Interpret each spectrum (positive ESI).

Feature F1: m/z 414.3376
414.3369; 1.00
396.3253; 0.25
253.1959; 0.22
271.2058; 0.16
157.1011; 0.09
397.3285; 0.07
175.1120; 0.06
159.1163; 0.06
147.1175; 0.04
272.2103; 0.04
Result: [M+H]+ of Solasodine (C27H43NO2); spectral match. CC1CCC2(NC1)OC1CC3C4CC=C5CC(O)CCC5(C)C4CCC3(C)C1C2C. RT 4.2 min.
Assigned peaks: 147.1175 C11H15+ | 157.1011 C12H13+ | 159.1163 C12H15+ | 175.1120 C12H15O+ | 253.1959 C19H25+ (loss of C8H19NO2) | 271.2058 C19H27O+ (loss of C8H17NO) | 396.3253 C27H42NO+ (loss of H2O) | 414.3369 precursor

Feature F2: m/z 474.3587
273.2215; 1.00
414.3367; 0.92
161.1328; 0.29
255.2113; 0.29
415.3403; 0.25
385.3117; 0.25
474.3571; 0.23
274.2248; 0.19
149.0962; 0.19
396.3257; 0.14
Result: Composition C29H48NO4+; not identified further. RT 4.4 min.
Assigned peaks: 149.0962 C10H13O+ | 161.1328 C12H17+ | 255.2113 C19H27+ | 273.2215 C19H29O+ | 385.3117 C26H41O2+ (loss of C3H7NO2) | 396.3257 C27H42NO+ (loss of C2H6O3) | 414.3367 C27H44NO2+ (loss of C2H4O2) | 474.3571 precursor

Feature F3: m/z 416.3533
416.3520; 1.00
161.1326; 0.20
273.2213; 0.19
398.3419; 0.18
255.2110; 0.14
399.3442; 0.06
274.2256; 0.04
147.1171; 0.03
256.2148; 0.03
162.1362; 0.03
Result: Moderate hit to Tomatidine, C12C(CC3C4CCC5CC(O)CCC5(C)C4CCC31C)OC1(CCC(C)CN1)C2C; C27H45NO2 as [M+H]+. The formula is firmer than the structure. RT 4.4 min.
Assigned peaks: 147.1171 C11H15+ | 161.1326 C12H17+ | 255.2110 C19H27+ (loss of C8H19NO2) | 273.2213 C19H29O+ (loss of C8H17NO) | 398.3419 C27H44NO+ (loss of H2O) | 416.3520 precursor

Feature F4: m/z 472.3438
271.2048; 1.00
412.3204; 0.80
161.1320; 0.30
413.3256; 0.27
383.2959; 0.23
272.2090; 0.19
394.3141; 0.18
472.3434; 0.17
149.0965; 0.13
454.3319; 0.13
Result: Composition C29H46NO4+; not identified further. Likely class: Steroids and steroid derivatives. RT 4.8 min.
Assigned peaks: 149.0965 C10H13O+ | 161.1320 C12H17+ | 271.2048 C19H27O+ | 383.2959 C26H39O2+ (loss of C3H7NO2) | 412.3204 C27H42NO2+ (loss of C2H4O2) | 454.3319 C29H44NO3+ (loss of H2O) | 472.3434 precursor

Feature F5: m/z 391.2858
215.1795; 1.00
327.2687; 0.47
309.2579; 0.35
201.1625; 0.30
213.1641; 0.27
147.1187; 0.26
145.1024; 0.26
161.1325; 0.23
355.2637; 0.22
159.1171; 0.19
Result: 12-Ketolithocholic acid, C24H38O4, [M+H]+, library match (level 2). SMILES C1(=O)CC2C(CCC3CC(O)CCC32C)C2CCC(C(C)CCC(=O)O)C12C. RT 5.0 min.
Assigned peaks: 159.1171 C12H15+ | 161.1325 C12H17+ | 213.1641 C16H21+ (loss of C8H18O4) | 215.1795 C16H23+ (loss of C8H16O4) | 309.2579 C23H33+ (loss of CH6O4) | 327.2687 C23H35O+ (loss of CH2O2 + H2O) | 355.2637 C24H35O2+ (loss of 2 H2O)

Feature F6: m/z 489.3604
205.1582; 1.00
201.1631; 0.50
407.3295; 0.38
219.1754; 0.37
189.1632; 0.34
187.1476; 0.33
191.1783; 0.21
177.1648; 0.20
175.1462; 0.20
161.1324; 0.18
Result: C30H48O5, [M+H]+: euscaphic acid or an isomer (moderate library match). CC1CCC2(C(=O)O)CCC3(C)C(=CCC4C5(C)CC(O)C(O)C(C)(C)C5CCC43C)C2C1(C)O. RT 5.1 min.
Assigned peaks: 161.1324 C12H17+ | 187.1476 C14H19+ | 189.1632 C14H21+ | 201.1631 C15H21+ | 205.1582 C14H21O+ | 219.1754 C15H23O+ | 407.3295 C29H43O+ (loss of CH6O4)

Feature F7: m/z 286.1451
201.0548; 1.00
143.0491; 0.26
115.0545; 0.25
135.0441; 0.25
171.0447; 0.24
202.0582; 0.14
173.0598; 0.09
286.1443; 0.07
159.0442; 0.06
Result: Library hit: Piperine; C17H19NO3; [M+H]+; O=C(C=CC=Cc1ccc2c(c1)OCO2)N1CCCCC1. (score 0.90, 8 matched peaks). RT 5.2 min.
Assigned peaks: 115.0545 C9H7+ (loss of C8H13NO3) | 135.0441 C8H7O2+ (loss of C9H13NO) | 143.0491 C10H7O+ (loss of C7H13NO2) | 159.0442 C10H7O2+ (loss of C7H13NO) | 171.0447 C11H7O2+ (loss of C6H13NO) | 173.0598 C11H9O2+ (piece *C=CC=Cc1ccc2c(c1)OCO2) | 201.0548 C12H9O3+ (piece *C(=O)C=CC=Cc1ccc2c(c1)OCO2) | 286.1443 precursor

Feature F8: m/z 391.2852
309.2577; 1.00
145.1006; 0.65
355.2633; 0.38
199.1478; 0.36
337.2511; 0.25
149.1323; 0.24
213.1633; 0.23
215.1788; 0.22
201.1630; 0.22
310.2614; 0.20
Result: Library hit: 12-Ketolithocholic acid; C24H38O4; [M+H]+; CC(CCC(=O)O)C1CCC2C3CCC4CC(O)CCC4(C)C3CC(=O)C12C. RT 5.4 min.
Assigned peaks: 145.1006 C11H13+ | 149.1323 C11H17+ | 199.1478 C15H19+ (loss of C9H20O4) | 201.1630 C15H21+ (loss of C9H18O4) | 213.1633 C16H21+ (loss of C8H18O4) | 215.1788 C16H23+ (loss of C8H16O4) | 309.2577 C23H33+ (loss of CH6O4) | 337.2511 C24H33O+ (loss of 3 H2O) | 355.2633 C24H35O2+ (loss of 2 H2O)

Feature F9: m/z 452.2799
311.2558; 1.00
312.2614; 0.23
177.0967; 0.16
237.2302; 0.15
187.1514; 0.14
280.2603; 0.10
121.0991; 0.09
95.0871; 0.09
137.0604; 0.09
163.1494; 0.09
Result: lysophosphatidylethanolamine; LPE 16:1; C21H42NO7P; [M+H]+. RT 5.9 min.
Assigned peaks: 137.0604 C8H9O2+

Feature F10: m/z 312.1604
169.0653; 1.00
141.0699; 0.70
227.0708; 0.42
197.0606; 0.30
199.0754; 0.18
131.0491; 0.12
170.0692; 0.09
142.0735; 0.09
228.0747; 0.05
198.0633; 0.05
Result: Composition C19H22NO3+; not identified further. RT 6.1 min.
Assigned peaks: 131.0491 C9H7O+ (loss of C10H15NO2) | 141.0699 C11H9+ (loss of C8H13NO3) | 169.0653 C12H9O+ (loss of C7H13NO2) | 197.0606 C13H9O2+ (loss of C6H13NO) | 199.0754 C13H11O2+ (loss of C6H11NO) | 227.0708 C14H11O3+ (loss of C5H11N)

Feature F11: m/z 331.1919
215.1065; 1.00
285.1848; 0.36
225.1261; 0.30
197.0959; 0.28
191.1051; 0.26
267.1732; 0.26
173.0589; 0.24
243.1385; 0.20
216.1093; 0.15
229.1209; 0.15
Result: carnosol, C20H26O4, [M+H]+, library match (level 2). SMILES C(C)(C)c1cc2c(c(O)c1O)C13CCCC(C)(C)C1CC2OC3=O. RT 6.3 min.
Assigned peaks: 173.0589 C11H9O2+ (loss of C9H18O2) | 197.0959 C14H13O+ (loss of C6H14O3) | 215.1065 C14H15O2+ (loss of C6H12O2) | 243.1385 C16H19O2+ (loss of C4H8O2) | 267.1732 C19H23O+ (loss of CH2O2 + H2O) | 285.1848 C19H25O2+ (loss of CH2O2)

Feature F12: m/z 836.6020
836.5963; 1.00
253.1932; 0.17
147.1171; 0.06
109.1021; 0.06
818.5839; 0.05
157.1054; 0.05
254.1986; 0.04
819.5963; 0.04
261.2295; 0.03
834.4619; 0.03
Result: Unassigned. RT 6.8 min.

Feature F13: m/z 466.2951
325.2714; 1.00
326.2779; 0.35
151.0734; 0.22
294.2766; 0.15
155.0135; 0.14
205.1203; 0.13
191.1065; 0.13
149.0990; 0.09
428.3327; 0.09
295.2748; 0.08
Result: Level 3: LPE 17:1 | C22H44NO7P | [M+H]+. RT 6.8 min.
Assigned peaks: 191.1065 C12H15O2+

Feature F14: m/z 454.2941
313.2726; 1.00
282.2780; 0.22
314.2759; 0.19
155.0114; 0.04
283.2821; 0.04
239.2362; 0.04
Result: lysophosphatidylethanolamine; LPE 16:0; C21H44NO7P; [M+H]+. RT 7.0 min.
Assigned peaks: 155.0114 C3H8O5P+ | 239.2362 C16H31O+ | 282.2780 C18H36NO+ (loss of C3H9O6P) | 313.2726 C19H37O3+ (loss of C2H8NO4P)

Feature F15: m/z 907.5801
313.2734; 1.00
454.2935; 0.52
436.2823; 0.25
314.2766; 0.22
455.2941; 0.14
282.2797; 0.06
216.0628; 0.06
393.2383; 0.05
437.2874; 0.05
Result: Composition C42H89N2O14P2+; not identified further. Likely class: Glycerophospholipids. RT 7.0 min.
Assigned peaks: 216.0628 C5H15NO6P+ | 282.2797 C18H36NO+ | 313.2734 C19H37O3+ | 436.2823 C21H43NO6P+

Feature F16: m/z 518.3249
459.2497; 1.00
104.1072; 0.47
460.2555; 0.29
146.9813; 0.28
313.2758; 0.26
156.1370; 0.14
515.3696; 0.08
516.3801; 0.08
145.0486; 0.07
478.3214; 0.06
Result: Lipid LPC 16:0 (C24H50NO7P, [M+Na]+); chains and positions are not fixed. RT 7.1 min.
Assigned peaks: 104.1072 C5H14NO+ | 145.0486 C6H9O4+ | 146.9813 C2H5NaO4P+ | 313.2758 C22H35N+• | 459.2497 C21H41NaO7P+ (loss of C3H9N)

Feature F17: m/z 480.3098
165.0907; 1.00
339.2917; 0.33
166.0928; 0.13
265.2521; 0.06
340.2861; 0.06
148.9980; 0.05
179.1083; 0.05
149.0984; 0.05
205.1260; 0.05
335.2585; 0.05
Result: LPE 18:1, C23H46NO7P, [M+H]+; lysophosphatidylethanolamine by its class-specific fragments. RT 7.1 min.
Assigned peaks: 165.0907 C10H13O2+ | 265.2521 C18H33O+ | 335.2585 C21H35O3+ (loss of C2H12NO4P) | 340.2861 C20H38NO3+ (loss of C3H9O4P)

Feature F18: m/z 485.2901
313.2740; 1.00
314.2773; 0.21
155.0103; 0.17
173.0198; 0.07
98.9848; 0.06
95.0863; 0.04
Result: LPG 16:0, C22H45O9P, [M+H]+ (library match). Branching and the place of the chain on the backbone are not determined. RT 7.1 min.
Assigned peaks: 155.0103 C3H8O5P+ | 313.2740 C19H37O3+ (loss of C3H9O6P)

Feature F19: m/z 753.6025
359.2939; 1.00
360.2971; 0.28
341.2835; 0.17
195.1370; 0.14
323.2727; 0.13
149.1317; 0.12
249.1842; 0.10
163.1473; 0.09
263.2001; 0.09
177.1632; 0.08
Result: Composition C48H81O6+; not identified further. RT 8.1 min.
Assigned peaks: 149.1317 C11H17+ | 163.1473 C12H19+ | 177.1632 C13H21+ | 195.1370 C12H19O2+ | 249.1842 C16H25O2+ | 263.2001 C17H27O2+ | 323.2727 C24H35+ | 341.2835 C24H37O+ | 359.2939 C24H39O2+

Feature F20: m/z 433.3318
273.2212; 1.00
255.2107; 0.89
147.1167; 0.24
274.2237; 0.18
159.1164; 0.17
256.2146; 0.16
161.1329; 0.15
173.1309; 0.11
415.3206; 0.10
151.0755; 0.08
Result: Composition C27H45O4+; not identified further. RT 8.2 min.
Assigned peaks: 147.1167 C11H15+ | 151.0755 C9H11O2+ | 159.1164 C12H15+ | 161.1329 C12H17+ | 255.2107 C19H27+ (loss of C8H18O4) | 273.2212 C19H29O+ (loss of C8H16O3) | 415.3206 C27H43O3+ (loss of H2O)

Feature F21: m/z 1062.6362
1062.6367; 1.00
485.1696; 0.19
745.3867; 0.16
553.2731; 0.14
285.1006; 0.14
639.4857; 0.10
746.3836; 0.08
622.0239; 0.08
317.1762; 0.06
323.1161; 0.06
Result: Unassigned. RT 8.6 min.

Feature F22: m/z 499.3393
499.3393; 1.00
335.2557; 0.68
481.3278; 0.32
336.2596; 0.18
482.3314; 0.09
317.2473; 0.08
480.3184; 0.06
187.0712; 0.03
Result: C29H48NaO5+; most likely C29H48O5 as [M+Na]+. No structure assigned. RT 8.6 min.
Assigned peaks: 317.2473 C21H33O2+ (loss of C8H15NaO3) | 335.2557 C19H36NaO3+ (loss of C10H12O2) | 481.3278 C29H46NaO4+ (loss of H2O)
Candidates for C29H48O5 [M+Na]+, with the chance of each: CC1=C(C)C(=O)C(CCC(C)(O)CCCC(C)CCCC(C)CCCC(C)C(=O)O)=C(C)C1=O, p=0.20 | Cc1c(C)c2c(c(C)c1O)CCC(C)(CCCC(C)CCCC(C)(O)CCCC(C)C(=O)O)O2 (in silico), p=0.14 | none of these, p=0.66

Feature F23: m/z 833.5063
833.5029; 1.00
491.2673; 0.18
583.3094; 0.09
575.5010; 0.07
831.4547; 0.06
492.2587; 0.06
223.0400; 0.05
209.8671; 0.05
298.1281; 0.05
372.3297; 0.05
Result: Unknown. RT 8.8 min.

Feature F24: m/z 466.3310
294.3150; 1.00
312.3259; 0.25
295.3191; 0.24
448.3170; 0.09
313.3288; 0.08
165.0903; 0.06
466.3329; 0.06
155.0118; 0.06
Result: C23H49NO6P+; most likely C23H48NO6P as [M+H]+. No structure assigned. Likely class: Glycerophospholipids. RT 8.8 min.
Assigned peaks: 165.0903 C10H13O2+ | 294.3150 C20H40N+ (loss of C3H9O6P) | 312.3259 C20H42NO+ (loss of C3H7O5P) | 448.3170 C23H47NO5P+ (loss of H2O) | 466.3329 precursor
Candidates for C23H48NO6P [M+H]+, with the chance of each: CCCCCCCCC=CCCCCCCCCNCCOP(=O)(O)OCC(O)CO (in silico), p=0.09 | none of these, p=0.91

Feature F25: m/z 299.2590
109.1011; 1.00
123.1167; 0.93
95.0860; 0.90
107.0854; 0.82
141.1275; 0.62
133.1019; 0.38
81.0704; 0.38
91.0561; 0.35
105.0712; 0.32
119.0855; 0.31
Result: C18H35O3+; most likely C18H34O3 as [M+H]+. No structure assigned. RT 9.0 min.
Assigned peaks: 81.0704 C6H9+ | 95.0860 C7H11+ | 107.0854 C8H11+ (loss of C10H24O3) | 109.1011 C8H13+ (loss of C10H22O3) | 119.0855 C9H11+ (loss of C9H24O3) | 123.1167 C9H15+ (loss of C9H20O3) | 133.1019 C10H13+ (loss of C8H22O3) | 141.1275 C9H17O+ (loss of C9H18O2)
Candidates for C18H34O3 [M+H]+, with the chance of each: 10-Oxooctadecanoic acid, CCCCCCCCC(=O)CCCCCCCCC(=O)O, p=0.61 | none of these, p=0.39

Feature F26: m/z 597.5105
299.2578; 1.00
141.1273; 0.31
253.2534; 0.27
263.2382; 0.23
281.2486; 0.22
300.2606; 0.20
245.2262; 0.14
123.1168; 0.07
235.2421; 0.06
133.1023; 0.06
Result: Composition C36H69O6+; not identified further. RT 9.1 min.
Assigned peaks: 123.1168 C9H15+ | 141.1273 C9H17O+ | 235.2421 C17H31+ | 245.2262 C18H29+ | 253.2534 C17H33O+ | 263.2382 C18H31O+ | 281.2486 C18H33O2+ | 299.2578 C18H35O3+

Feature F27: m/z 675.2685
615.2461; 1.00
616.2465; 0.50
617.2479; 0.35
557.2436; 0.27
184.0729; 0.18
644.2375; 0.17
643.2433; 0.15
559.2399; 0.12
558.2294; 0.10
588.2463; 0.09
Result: Not annotated. RT 10.2 min.

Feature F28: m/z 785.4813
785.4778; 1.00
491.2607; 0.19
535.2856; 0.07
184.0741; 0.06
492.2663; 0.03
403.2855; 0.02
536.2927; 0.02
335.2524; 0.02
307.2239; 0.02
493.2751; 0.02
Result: Unknown. RT 11.0 min.

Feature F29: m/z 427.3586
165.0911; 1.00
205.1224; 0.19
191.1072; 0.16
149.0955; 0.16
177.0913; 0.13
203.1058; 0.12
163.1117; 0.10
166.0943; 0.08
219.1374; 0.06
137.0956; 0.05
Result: Composition C29H47O2+; not identified further. RT 11.3 min.
Assigned peaks: 137.0956 C9H13O+ | 149.0955 C10H13O+ | 163.1117 C11H15O+ | 165.0911 C10H13O2+ | 177.0913 C11H13O2+ | 191.1072 C12H15O2+ | 203.1058 C13H15O2+ | 205.1224 C13H17O2+ | 219.1374 C14H19O2+
Candidates for C29H46O2 [M+H]+, with the chance of each: CC(C)=CCCC(C)=CCCC(C)CCCC1(C)CCc2c(C)c(O)c(C)c(C)c2O1, p=0.46 | none of these, p=0.54

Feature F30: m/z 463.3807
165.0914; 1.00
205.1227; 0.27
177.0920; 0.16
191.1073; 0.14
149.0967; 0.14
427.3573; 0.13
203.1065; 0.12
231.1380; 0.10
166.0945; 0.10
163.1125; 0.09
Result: C29H51O4+; most likely C29H50O4 as [M+H]+. No structure assigned. RT 11.3 min.
Assigned peaks: 149.0967 C10H13O+ | 163.1125 C11H15O+ | 165.0914 C10H13O2+ | 177.0920 C11H13O2+ | 191.1073 C12H15O2+ | 203.1065 C13H15O2+ | 205.1227 C13H17O2+ | 231.1380 C15H19O2+ | 427.3573 C29H47O2+ (loss of 2 H2O)
Candidates for C29H50O4 [M+H]+, with the chance of each: Cc1c(C)c2c(c(C)c1O)CCC(C)(CCCC(C)CCCC(C)(O)CCCC(C)(C)O)O2, p=0.22 | Cc1c(C)c2c(c(C)c1O)CCC(C)(CCCC(C)CC(O)CC(C)CCCC(C)(C)O)O2, p=0.05 | CC1=C(C)C(=O)C(CCC(C)(O)CCCC(C)CCCC(C)CCCC(C)CO)=C(C)C1=O, p=0.04 | none of these, p=0.69

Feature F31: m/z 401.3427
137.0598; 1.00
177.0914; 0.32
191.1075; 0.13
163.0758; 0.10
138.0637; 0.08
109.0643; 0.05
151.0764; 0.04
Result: Composition C27H45O2+; not identified further. RT 11.6 min.
Assigned peaks: 109.0643 C7H9O+ | 137.0598 C8H9O2+ | 163.0758 C10H11O2+ | 177.0914 C11H13O2+ | 191.1075 C12H15O2+

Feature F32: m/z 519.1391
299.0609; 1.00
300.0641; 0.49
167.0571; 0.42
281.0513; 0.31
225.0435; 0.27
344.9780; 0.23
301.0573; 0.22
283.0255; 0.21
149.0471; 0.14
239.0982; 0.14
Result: Unknown. RT 11.8 min.

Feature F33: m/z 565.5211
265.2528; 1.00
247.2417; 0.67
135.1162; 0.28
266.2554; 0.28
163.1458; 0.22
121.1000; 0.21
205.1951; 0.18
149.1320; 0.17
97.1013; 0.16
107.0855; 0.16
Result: Composition C36H69O4+; not identified further. RT 11.9 min.
Assigned peaks: 97.1013 C7H13+ | 107.0855 C8H11+ | 135.1162 C10H15+ | 149.1320 C11H17+ | 205.1951 C15H25+ | 247.2417 C18H31+ | 265.2528 C18H33O+

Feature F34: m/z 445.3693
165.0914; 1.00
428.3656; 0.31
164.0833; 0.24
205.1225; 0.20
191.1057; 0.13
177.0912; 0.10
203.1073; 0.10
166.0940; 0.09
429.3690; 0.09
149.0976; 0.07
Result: Composition C29H49O3+; not identified further. RT 13.0 min.
Assigned peaks: 164.0833 C10H12O2+• | 165.0914 C10H13O2+ | 177.0912 C11H13O2+ | 191.1057 C12H15O2+ | 203.1073 C13H15O2+ | 205.1225 C13H17O2+ | 428.3656 C29H48O2+•

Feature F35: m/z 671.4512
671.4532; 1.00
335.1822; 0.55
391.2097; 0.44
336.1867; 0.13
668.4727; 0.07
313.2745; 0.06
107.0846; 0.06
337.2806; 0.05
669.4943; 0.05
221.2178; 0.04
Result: Unknown. RT 13.3 min.

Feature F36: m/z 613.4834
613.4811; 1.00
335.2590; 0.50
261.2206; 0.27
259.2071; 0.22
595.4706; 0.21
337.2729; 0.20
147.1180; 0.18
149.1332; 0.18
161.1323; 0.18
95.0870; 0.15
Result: C39H65O5+; most likely C39H64O5 as [M+H]+. No structure assigned. RT 13.3 min.
Assigned peaks: 149.1332 C11H17+ | 161.1323 C12H17+ | 261.2206 C18H29O+ | 335.2590 C21H35O3+ | 337.2729 C21H37O3+ | 595.4706 C39H63O4+ (loss of H2O) | 613.4811 precursor

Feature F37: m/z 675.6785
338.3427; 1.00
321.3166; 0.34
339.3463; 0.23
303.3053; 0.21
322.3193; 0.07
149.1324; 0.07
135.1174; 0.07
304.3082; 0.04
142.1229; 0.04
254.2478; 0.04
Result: Composition C44H87N2O2+; not identified further. RT 13.7 min.
Assigned peaks: 135.1174 C10H15+ | 142.1229 C8H16NO+ | 149.1324 C11H17+ | 254.2478 C16H32NO+ | 303.3053 C22H39+ | 321.3166 C22H41O+ | 338.3427 C22H44NO+

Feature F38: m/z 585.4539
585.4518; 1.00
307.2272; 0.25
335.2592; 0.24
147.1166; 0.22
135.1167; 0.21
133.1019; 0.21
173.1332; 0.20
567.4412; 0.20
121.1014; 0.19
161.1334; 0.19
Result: Ion formula probably C37H61O5+. RT 13.8 min.
Assigned peaks: 121.1014 C9H13+ | 133.1019 C10H13+ | 135.1167 C10H15+ | 147.1166 C11H15+ | 161.1334 C12H17+ | 173.1332 C13H17+ | 307.2272 C19H31O3+ | 335.2592 C21H35O3+ | 567.4412 C37H59O4+ (loss of H2O) | 585.4518 precursor

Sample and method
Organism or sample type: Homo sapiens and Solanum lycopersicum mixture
MS platform: maXis
Study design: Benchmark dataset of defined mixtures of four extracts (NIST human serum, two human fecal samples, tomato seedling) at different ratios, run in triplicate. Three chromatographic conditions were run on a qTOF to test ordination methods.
Extract: 70/30 methanol/water, SPE Oasis HLB
Material: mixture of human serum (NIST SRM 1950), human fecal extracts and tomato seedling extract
Serum percent: 0
Data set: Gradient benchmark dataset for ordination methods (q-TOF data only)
